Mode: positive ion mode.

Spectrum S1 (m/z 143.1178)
strong (>30%): 98.096 [C6H12N+ (loss of CH3NO)] 126.091 [C7H12NO+ (loss of NH3)]
medium (5-30%): 79.054 [C6H7+ (loss of CH8N2O)] 82.065 [C5H8N+ (loss of C2H7NO)] 96.081 [C6H10N+ (loss of CH5NO)] 98.060 [C5H8NO+ (loss of C2H7N)] 143.118 [precursor]
weak (<5%): 72.081 84.081 [C5H10N+ (loss of C2H5NO)] 126.055 127.095
Annotation: Composition C7H15N2O+; not identified further. Estimated probability 0.98. tR 40 s.

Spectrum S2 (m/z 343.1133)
strong (>30%): 132.044 [C8H6NO+]
medium (5-30%): 131.049 [C9H7O+] 150.055 [C8H8NO2+] 163.075 [C10H11O2+]
weak (<5%): 114.066 133.048
Annotation: C14H19N2O8+; most likely C14H15NO8 as [M+NH4]+. No structure assigned. Likely class: Organooxygen compounds. Estimated probability 0.83. tR 42 s.
Candidates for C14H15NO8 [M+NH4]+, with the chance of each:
- 0.15 O=C1Nc2ccccc2C1OC1OC(C(=O)O)C(O)C(O)C1O (in silico)
- 0.85 not listed

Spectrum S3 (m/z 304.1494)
strong (>30%): 86.096 [C5H12N+] 132.102 [C6H14NO2+] 145.061 [C5H9N2O3+] 240.134 [C11H18N3O3+ (loss of CH2O2 + H2O)]
medium (5-30%): 70.029 [C3H4NO+] 84.044 [C4H6NO+] 85.028 [C4H5O2+] 99.055 [C4H7N2O+] 100.039 [C4H6NO2+] 127.050 [C5H7N2O2+] 129.054 [C6H9O3+] 143.118 [C7H15N2O+] 173.056 [C6H9N2O4+] 189.123 [C8H17N2O3+]
weak (<5%): 74.024 [C2H4NO2+] 86.032 117.066 128.034 [C5H6NO3+] 171.113 203.022 286.137
Annotation: C12H22N3O6+; most likely C12H21N3O6 as [M+H]+. No structure assigned. Likely class: Polypeptides. Estimated probability 0.98. tR 42 s.
Candidates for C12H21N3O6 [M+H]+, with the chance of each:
- 0.16 Asp-Gly-Leu, CC(C)CC(NC(=O)CNC(=O)C(N)CC(=O)O)C(=O)O
- 0.09 Asp-Gly-Ile, CCC(C)C(NC(=O)CNC(=O)C(N)CC(=O)O)C(=O)O
- 0.75 not listed

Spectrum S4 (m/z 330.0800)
strong (>30%): 136.039 [C7H6NO2+] 154.050 [C7H8NO3+]
medium (5-30%): 72.081 [C4H10N+] 73.029 [C3H5O2+] 85.028 [C4H5O2+] 113.023 [C5H5O3+] 114.066 116.071 [C5H10NO2+] 131.034 [C5H7O4+] 140.016 141.018 [C6H5O4+] 146.092 155.067 159.029 [C6H7O5+] 187.108 196.045 [C5H10NO7+] 238.056 [C7H12NO8+ (loss of C6H4O)] 241.102 242.051 [C6H12NO9+ (loss of C7H4)]
weak (<5%): 70.065 [C4H8N+] 130.050 [C5H8NO3+] 137.043
Annotation: C13H16NO9+; most likely C13H15NO9 as [M+H]+. No structure assigned. Likely class: Organooxygen compounds. Estimated probability 0.95. tR 42 s.

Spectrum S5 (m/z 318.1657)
strong (>30%): 61.040 86.096 [C5H12N+] 115.075 [C6H11O2+] 132.102 [C6H14NO2+] 159.076 [C6H11N2O3+] 187.071 [C7H11N2O4+] 201.123 [C9H17N2O3+]
medium (5-30%): 60.081 [C3H10N+] 69.070 [C5H9+] 84.044 [C4H6NO+] 85.028 [C4H5O2+] 97.065 [C6H9O+] 113.071 [C5H9N2O+] 114.066 [C4H8N3O+] 123.044 [C7H7O2+] 130.050 [C5H8NO3+] 141.066 [C6H9N2O2+] 142.050 [C6H8NO3+] 143.118 [C7H15N2O+] 157.086 [C8H13O3+] 169.061 [C7H9N2O3+] 189.123 [C8H17N2O3+]
Annotation: C13H24N3O6+; most likely C13H23N3O6 as [M+H]+. No structure assigned. Estimated probability 0.95. tR 42 s.

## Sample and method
Organism: Homo sapiens
MS platform: Q Exactive
Preparation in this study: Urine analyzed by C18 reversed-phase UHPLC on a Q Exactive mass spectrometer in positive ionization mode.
Method: C18 RP-UHPLC positive mode, Q Exactive
Clinical group: healthy
Material: urine
Data set: SEED Grants - - Urine
